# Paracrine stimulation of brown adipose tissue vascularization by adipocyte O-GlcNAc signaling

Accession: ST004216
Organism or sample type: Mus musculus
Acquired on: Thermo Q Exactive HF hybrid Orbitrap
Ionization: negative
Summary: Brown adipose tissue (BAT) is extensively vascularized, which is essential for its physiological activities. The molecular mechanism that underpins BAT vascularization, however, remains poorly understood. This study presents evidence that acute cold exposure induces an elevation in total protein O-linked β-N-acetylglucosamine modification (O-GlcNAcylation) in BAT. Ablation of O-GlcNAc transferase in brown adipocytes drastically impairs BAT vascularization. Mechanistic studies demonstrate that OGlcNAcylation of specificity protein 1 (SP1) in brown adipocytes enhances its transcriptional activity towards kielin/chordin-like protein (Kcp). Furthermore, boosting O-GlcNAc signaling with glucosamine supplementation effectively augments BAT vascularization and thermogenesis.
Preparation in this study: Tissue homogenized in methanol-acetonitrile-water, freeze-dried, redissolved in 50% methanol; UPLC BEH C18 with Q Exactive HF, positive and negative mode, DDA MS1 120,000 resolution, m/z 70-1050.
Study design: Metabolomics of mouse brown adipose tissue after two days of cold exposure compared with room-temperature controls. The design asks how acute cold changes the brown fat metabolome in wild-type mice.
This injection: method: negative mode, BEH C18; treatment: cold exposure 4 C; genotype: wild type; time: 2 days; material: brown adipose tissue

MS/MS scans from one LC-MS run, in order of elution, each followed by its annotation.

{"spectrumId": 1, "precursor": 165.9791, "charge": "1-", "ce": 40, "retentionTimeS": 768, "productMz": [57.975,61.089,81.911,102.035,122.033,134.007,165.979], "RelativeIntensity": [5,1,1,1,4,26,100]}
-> Best structure, with high confidence: 2-Mercaptobenzothiazole, Sc1nc2ccccc2s1 (C7H5NS2, [M-H]-). Class: Benzothiazoles.
Chance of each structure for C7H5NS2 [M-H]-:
2-Mercaptobenzothiazole, Sc1nc2ccccc2s1 (93%)
none of these (7%)

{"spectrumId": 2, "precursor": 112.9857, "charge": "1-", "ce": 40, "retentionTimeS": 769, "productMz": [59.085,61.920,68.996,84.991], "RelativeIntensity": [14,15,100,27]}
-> Fragments: 84.991 CF3O-, 68.996 CF3-. C2F3O2-; most likely C2HF3O2 as [M-H]-. No structure assigned.
Chance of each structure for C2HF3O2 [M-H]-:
Trifluoroacetic acid, O=C(O)C(F)(F)F (41%)
2,2-difluoro-2-hydroxyacetyl fluoride, O=C(F)C(O)(F)F (25%)
none of these (34%)

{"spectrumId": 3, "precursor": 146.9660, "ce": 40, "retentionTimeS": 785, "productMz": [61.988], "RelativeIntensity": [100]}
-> No confident match or formula.

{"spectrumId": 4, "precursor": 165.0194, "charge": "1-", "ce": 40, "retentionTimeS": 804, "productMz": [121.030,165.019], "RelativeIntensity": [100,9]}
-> C8H5O4-; most likely C8H6O4 as [M-H]-. No structure assigned.
Chance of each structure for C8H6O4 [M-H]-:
Terephthalic acid, O=C(O)c1ccc(C(=O)O)cc1 (34%)
none of these (66%)

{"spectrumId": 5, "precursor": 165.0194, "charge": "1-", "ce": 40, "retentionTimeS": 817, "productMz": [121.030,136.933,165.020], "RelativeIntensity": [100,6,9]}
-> C8H5O4-; most likely C8H6O4 as [M-H]-. No structure assigned.
Chance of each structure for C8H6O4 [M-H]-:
Terephthalic acid, O=C(O)c1ccc(C(=O)O)cc1 (34%)
none of these (66%)

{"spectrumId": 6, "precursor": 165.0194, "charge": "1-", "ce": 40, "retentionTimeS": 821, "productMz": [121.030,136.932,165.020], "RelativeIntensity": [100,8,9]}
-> C8H5O4-; most likely C8H6O4 as [M-H]-. No structure assigned.
Chance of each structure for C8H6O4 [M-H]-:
Terephthalic acid, O=C(O)c1ccc(C(=O)O)cc1 (34%)
none of these (66%)
